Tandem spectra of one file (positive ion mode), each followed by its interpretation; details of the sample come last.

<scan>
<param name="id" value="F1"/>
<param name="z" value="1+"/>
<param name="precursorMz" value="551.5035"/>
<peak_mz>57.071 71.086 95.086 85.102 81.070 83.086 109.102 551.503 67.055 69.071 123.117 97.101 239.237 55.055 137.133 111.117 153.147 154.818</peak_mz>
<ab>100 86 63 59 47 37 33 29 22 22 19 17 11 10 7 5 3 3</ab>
<ion>"C4H9+" "C5H11+" "C7H11+" "C6H13+" "C6H9+" "C6H11+" "C8H13+" "C35H67O4+ precursor" "C5H7+" "C5H9+" "C9H15+" "C7H13+" "C16H31O+" "C4H7+" "C10H17+" "C8H15+" "" ""</ion>
</scan>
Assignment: Ion formula C35H67O4+; adduct and structure open. Class: Glycerolipids. RT = 14.7 min

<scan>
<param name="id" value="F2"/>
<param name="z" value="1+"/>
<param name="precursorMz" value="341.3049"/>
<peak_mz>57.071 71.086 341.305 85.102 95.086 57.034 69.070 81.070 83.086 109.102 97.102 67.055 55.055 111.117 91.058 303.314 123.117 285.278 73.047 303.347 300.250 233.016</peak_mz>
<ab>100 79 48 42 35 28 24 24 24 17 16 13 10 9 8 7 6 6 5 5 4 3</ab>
<ion>"C4H9+" "C5H11+" "C21H41O3+ precursor" "C6H13+" "C7H11+" "C3H5O+" "C5H9+" "C6H9+" "C6H11+" "C8H13+" "C7H13+" "C5H7+" "C4H7+" "C8H15+" "" "" "C9H15+" "" "" "" "" ""</ion>
</scan>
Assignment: Ion formula C21H41O3+; adduct and structure open. Class: Glycerolipids. May be an in-source fragment. RT = 14.9 min

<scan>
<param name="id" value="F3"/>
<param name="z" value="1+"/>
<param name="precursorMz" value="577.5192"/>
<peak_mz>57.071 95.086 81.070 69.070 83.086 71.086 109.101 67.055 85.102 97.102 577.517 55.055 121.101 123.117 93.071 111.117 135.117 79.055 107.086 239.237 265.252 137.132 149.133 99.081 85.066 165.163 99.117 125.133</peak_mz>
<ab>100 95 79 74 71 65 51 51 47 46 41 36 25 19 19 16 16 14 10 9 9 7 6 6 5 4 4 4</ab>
<ion>"C4H9+" "C7H11+" "C6H9+" "C5H9+" "C6H11+" "C5H11+" "C8H13+" "C5H7+" "C6H13+" "C7H13+" "C37H69O4+ precursor" "C4H7+" "C9H13+" "C9H15+" "C7H9+" "C8H15+" "C10H15+" "C6H7+" "C8H11+" "" "" "C10H17+" "C11H17+" "C6H11O+" "C5H9O+" "C12H21+" "C7H15+" ""</ion>
</scan>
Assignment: Ion formula C37H69O4+; adduct and structure open. Class: Glycerolipids. RT = 14.1 min

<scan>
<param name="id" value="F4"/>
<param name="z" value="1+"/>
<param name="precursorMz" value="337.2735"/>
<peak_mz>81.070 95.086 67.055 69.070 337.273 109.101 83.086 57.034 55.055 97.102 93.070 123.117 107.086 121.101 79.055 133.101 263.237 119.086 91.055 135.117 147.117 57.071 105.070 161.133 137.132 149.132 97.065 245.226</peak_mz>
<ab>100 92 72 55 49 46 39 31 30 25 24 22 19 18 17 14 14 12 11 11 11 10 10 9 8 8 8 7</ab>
<ion>"C6H9+" "C7H11+" "C5H7+" "C5H9+" "C21H37O3+ precursor" "C8H13+" "C6H11+" "C3H5O+" "C4H7+" "C7H13+" "C7H9+" "C9H15+" "C8H11+" "C9H13+" "C6H7+" "C10H13+" "C18H31O+ (C3H6O2 lost)" "C9H11+" "C7H7+" "C10H15+" "C11H15+" "C4H9+" "C8H9+" "C12H17+" "C10H17+" "C11H17+" "C6H9O+" "C18H29+ (C3H8O3 lost)"</ion>
</scan>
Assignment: Ion formula C21H37O3+; adduct and structure open. RT = 12.2 min

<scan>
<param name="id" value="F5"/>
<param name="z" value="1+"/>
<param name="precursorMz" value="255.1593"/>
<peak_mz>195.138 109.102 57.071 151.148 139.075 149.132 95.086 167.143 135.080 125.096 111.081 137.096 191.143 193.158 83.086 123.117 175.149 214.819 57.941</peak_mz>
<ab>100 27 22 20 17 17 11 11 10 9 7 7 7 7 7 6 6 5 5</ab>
<ion>"C12H19O2+ (C2H4O2 lost)" "C8H13+" "C4H9+" "C11H19+" "C8H11O2+" "C11H17+" "C7H11+" "C11H19O+ (C3H4O3 lost)" "C9H11O+" "C8H13O+" "C7H11O+" "C9H13O+" "C13H19O+ (CH2O2 + H2O lost)" "" "C6H11+" "C9H15+" "C13H19+ (CH4O4 lost)" "" ""</ion>
</scan>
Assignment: Likely formula C14H22O4 ([M+H]+, ion C14H23O4+). RT = 9.7 min

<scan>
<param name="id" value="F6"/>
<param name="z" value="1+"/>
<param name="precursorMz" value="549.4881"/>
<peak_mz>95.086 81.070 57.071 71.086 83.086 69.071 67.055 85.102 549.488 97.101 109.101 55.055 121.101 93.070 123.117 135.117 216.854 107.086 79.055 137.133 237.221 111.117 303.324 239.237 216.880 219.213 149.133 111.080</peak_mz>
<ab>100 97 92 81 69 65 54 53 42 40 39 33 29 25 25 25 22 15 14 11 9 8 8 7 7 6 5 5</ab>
<ion>"C7H11+" "C6H9+" "C4H9+" "C5H11+" "C6H11+" "C5H9+" "C5H7+" "C6H13+" "C35H65O4+ precursor" "C7H13+" "C8H13+" "C4H7+" "C9H13+" "C7H9+" "C9H15+" "C10H15+" "" "C8H11+" "C6H7+" "C10H17+" "C16H29O+" "C8H15+" "" "C16H31O+" "" "" "C11H17+" "C7H11O+"</ion>
</scan>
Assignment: Ion formula C35H65O4+; adduct and structure open. Class: Glycerolipids. RT = 11.8 min

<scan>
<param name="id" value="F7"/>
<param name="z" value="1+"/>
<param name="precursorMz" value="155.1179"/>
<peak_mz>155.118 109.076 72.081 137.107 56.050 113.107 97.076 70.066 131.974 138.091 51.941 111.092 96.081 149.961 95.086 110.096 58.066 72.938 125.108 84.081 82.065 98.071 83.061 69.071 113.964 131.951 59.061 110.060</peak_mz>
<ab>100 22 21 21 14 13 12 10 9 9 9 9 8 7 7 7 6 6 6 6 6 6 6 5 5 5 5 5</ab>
<ion>"C8H15N2O+ precursor" "C6H9N2+ (C2H6O lost)" "C4H10N+ (C4H5NO lost)" "C8H13N2+ (H2O lost)" "C3H6N+ (C5H9NO lost)" "C6H13N2+ (C2H2O lost)" "C5H9N2+ (C3H6O lost)" "C4H8N+ (C4H7NO lost)" "" "C8H12NO+ (NH3 lost)" "" "C6H11N2+ (C2H4O lost)" "C6H10N+ (C2H5NO lost)" "" "C7H11+ (CH4N2O lost)" "C7H12N+ (CH3NO lost)" "C3H8N+ (C5H7NO lost)" "" "C7H13N2+ (CH2O lost)" "C5H10N+ (C3H5NO lost)" "C5H8N+ (C3H7NO lost)" "" "C4H7N2+ (C4H8O lost)" "C5H9+ (C3H6N2O lost)" "" "" "C2H7N2+ (C6H8O lost)" "C6H8NO+ (C2H7N lost)"</ion>
</scan>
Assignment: Ion formula C8H15N2O+; adduct and structure open. RT = 16.3 min

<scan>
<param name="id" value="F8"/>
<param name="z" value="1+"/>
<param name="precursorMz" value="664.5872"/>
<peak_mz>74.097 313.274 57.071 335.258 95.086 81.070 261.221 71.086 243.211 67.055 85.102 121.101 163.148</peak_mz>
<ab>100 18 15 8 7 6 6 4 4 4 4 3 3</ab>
<ion>"" "C19H37O3+" "C4H9+" "" "C7H11+" "C6H9+" "" "C5H11+" "" "" "" "" ""</ion>
</scan>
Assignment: Ion formula C41H78NO5+; adduct and structure open. Class: Glycerolipids. RT = 13.4 min

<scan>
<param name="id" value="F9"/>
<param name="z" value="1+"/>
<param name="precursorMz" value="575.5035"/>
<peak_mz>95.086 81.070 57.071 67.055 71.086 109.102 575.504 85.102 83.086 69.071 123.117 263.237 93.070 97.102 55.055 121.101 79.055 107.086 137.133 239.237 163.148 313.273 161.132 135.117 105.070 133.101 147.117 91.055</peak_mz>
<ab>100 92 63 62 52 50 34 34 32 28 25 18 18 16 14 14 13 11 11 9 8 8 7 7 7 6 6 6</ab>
<ion>"C7H11+" "C6H9+" "C4H9+" "C5H7+" "C5H11+" "C8H13+" "C37H67O4+ precursor" "C6H13+" "C6H11+" "C5H9+" "C9H15+" "C18H31O+" "C7H9+" "C7H13+" "C4H7+" "C9H13+" "C6H7+" "C8H11+" "C10H17+" "C16H31O+" "C12H19+" "" "C12H17+" "C10H15+" "C8H9+" "C10H13+" "C11H15+" "C7H7+"</ion>
</scan>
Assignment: Likely formula C37H68O5 ([M+H-H2O]+, ion C37H67O4+). Class: Glycerolipids. RT = 15.0 min

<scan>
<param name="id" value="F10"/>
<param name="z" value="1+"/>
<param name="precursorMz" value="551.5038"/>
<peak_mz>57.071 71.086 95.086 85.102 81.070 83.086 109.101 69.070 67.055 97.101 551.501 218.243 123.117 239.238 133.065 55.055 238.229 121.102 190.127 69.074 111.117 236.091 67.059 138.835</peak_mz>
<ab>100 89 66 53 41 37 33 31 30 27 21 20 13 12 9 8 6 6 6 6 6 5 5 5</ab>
<ion>"C4H9+" "C5H11+" "C7H11+" "C6H13+" "C6H9+" "C6H11+" "C8H13+" "C5H9+" "C5H7+" "C7H13+" "C35H67O4+ precursor" "" "C9H15+" "C16H31O+" "C9H9O+" "C4H7+" "" "C9H13+" "" "" "C8H15+" "" "" ""</ion>
</scan>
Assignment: Ion formula C35H67O4+; adduct and structure open. Class: Glycerolipids. RT = 14.0 min

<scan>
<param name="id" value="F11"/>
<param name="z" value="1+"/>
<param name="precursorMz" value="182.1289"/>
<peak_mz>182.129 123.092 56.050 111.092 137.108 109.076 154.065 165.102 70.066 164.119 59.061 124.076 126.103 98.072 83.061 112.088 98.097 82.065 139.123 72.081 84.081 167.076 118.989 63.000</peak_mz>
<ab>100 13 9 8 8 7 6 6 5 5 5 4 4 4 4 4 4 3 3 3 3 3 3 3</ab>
<ion>"C9H16N3O+ precursor" "C7H11N2+ (C2H5NO lost)" "C3H6N+" "C6H11N2+ (C3H5NO lost)" "C8H13N2+ (CH3NO lost)" "C6H9N2+ (C3H7NO lost)" "" "C9H13N2O+ (NH3 lost)" "C4H8N+" "C9H14N3+ (H2O lost)" "C2H7N2+" "C7H10NO+ (C2H6N2 lost)" "C6H12N3+ (C3H4O lost)" "C4H8N3+ (C5H8O lost)" "C4H7N2+ (C5H9NO lost)" "C5H10N3+ (C4H6O lost)" "C6H12N+ (C3H4N2O lost)" "C5H8N+" "C8H15N2+ (HNCO lost)" "C4H10N+" "C5H10N+ (C4H6N2O lost)" "" "" ""</ion>
</scan>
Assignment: Ion formula C9H16N3O+; adduct and structure open. RT = 16.4 min

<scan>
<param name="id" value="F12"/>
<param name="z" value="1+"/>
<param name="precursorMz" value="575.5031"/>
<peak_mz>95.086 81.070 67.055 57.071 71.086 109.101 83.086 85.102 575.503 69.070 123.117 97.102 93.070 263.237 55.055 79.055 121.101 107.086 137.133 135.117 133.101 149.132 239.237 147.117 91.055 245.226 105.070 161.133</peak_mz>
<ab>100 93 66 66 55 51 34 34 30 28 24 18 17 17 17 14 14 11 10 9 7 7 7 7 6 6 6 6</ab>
<ion>"C7H11+" "C6H9+" "C5H7+" "C4H9+" "C5H11+" "C8H13+" "C6H11+" "C6H13+" "C37H67O4+ precursor" "C5H9+" "C9H15+" "C7H13+" "C7H9+" "" "C4H7+" "C6H7+" "C9H13+" "C8H11+" "C10H17+" "C10H15+" "C10H13+" "C11H17+" "C16H31O+" "C11H15+" "C7H7+" "" "C8H9+" "C12H17+"</ion>
</scan>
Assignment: Ion formula C37H67O4+; adduct and structure open. Class: Glycerolipids. RT = 12.2 min

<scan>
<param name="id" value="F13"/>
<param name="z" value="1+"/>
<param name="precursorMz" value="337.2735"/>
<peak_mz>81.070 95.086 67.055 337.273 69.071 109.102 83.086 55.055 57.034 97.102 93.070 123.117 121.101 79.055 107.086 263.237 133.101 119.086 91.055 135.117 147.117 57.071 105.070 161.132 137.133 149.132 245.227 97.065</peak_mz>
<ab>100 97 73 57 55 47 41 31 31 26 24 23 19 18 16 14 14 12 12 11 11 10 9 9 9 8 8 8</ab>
<ion>"C6H9+" "C7H11+" "C5H7+" "C21H37O3+ precursor" "C5H9+" "C8H13+" "C6H11+" "C4H7+" "C3H5O+" "C7H13+" "C7H9+" "C9H15+" "C9H13+" "C6H7+" "C8H11+" "C18H31O+ (C3H6O2 lost)" "C10H13+" "C9H11+" "C7H7+" "C10H15+" "C11H15+" "C4H9+" "C8H9+" "C12H17+" "C10H17+" "C11H17+" "C18H29+ (C3H8O3 lost)" "C6H9O+"</ion>
</scan>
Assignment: Ion formula C21H37O3+; adduct and structure open. RT = 14.9 min

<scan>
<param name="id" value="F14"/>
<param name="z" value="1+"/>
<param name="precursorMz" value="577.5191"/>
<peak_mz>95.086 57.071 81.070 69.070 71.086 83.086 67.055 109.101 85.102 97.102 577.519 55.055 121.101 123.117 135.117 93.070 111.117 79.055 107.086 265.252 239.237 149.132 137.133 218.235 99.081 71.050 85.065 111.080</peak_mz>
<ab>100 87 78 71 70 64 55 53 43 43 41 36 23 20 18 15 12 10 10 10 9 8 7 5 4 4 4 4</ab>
<ion>"C7H11+" "C4H9+" "C6H9+" "C5H9+" "C5H11+" "C6H11+" "C5H7+" "C8H13+" "C6H13+" "C7H13+" "C37H69O4+ precursor" "C4H7+" "C9H13+" "C9H15+" "C10H15+" "C7H9+" "C8H15+" "C6H7+" "C8H11+" "" "C16H31O+" "C11H17+" "C10H17+" "" "C6H11O+" "C4H7O+" "C5H9O+" "C7H11O+"</ion>
</scan>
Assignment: Ion formula C37H69O4+; adduct and structure open. Class: Glycerolipids. RT = 14.7 min

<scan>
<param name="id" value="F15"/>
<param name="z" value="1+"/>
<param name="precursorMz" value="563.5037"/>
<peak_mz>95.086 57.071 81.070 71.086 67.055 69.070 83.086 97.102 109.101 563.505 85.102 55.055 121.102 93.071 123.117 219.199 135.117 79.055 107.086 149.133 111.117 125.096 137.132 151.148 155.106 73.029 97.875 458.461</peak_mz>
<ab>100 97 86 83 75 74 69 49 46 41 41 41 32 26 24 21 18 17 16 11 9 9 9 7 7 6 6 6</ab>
<ion>"C7H11+" "C4H9+" "C6H9+" "C5H11+" "C5H7+" "C5H9+" "C6H11+" "C7H13+" "C8H13+" "C36H67O4+ precursor" "C6H13+" "C4H7+" "C9H13+" "C7H9+" "C9H15+" "" "C10H15+" "C6H7+" "C8H11+" "C11H17+" "C8H15+" "C8H13O+" "C10H17+" "" "C9H15O2+" "C3H5O2+" "" ""</ion>
</scan>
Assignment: Likely formula C36H68O5 ([M+H-H2O]+, ion C36H67O4+). Class: Glycerolipids. RT = 12.9 min

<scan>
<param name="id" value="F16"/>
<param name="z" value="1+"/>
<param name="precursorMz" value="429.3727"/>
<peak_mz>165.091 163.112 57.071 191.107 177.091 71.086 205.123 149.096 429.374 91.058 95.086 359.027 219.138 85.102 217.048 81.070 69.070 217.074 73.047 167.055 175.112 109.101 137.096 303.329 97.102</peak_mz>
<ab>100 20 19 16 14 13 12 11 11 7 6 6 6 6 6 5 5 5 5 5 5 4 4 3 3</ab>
<ion>"C10H13O2+" "C11H15O+" "C4H9+" "C12H15O2+" "C11H13O2+" "C5H11+" "C13H17O2+" "C10H13O+" "C29H49O2+ precursor" "" "C7H11+" "" "C14H19O2+" "C6H13+" "" "C6H9+" "C5H9+" "" "" "" "C12H15O+" "C8H13+" "" "" ""</ion>
</scan>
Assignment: Ion formula C29H49O2+; adduct and structure open. Class: Prenol lipids. RT = 12.6 min.
Structure candidates, most likely first: Cc1c(C)c2c(c(C)c1O)C=CC(C)(CCCC(C)CCCC(C)CCCC(C)C)O2 as [M+H]+ (0.12); Tocopherylquinone, CC1=C(C)C(=O)C(CCC(C)(O)CCCC(C)CCCC(C)CCCC(C)C)=C(C)C1=O as [M+H-H2O]+ (0.09); Cc1c(C)c2c(c(C)c1O)CCC(C)(CCCC(C)CCCC(C)CCCC(C)(C)O)O2 as [M+H-H2O]+ (0.04); 13-hydroxy-alpha-tocopherol, Cc1c(C)c2c(c(C)c1O)CCC(C)(CCCC(C)CCCC(C)CCCC(C)CO)O2 as [M+H-H2O]+ (0.03); other (0.72)

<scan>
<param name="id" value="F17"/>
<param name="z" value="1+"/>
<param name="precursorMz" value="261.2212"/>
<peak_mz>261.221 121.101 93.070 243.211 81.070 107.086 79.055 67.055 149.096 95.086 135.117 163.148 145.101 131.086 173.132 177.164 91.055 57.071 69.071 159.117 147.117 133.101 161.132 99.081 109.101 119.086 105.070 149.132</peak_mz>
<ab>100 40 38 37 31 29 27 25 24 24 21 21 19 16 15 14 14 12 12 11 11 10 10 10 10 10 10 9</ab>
<ion>"C18H29O+ precursor" "C9H13+" "C7H9+" "C18H27+ (H2O lost)" "C6H9+" "C8H11+" "C6H7+" "C5H7+" "C10H13O+" "C7H11+" "C10H15+" "C12H19+ (C6H10O lost)" "C11H13+" "C10H11+" "C13H17+ (C5H12O lost)" "C13H21+ (C5H8O lost)" "C7H7+" "C4H9+" "C5H9+" "C12H15+" "C11H15+" "C10H13+" "C12H17+" "C6H11O+" "C8H13+" "C9H11+" "C8H9+" "C11H17+"</ion>
</scan>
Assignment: Ion formula C18H29O+; adduct and structure open. RT = 13.4 min

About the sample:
Mass spectrometer: Q Exactive HF
Sample metadata: run type: blank; method: C18 reverse phase, positive ESI, Q Exactive HF
Title: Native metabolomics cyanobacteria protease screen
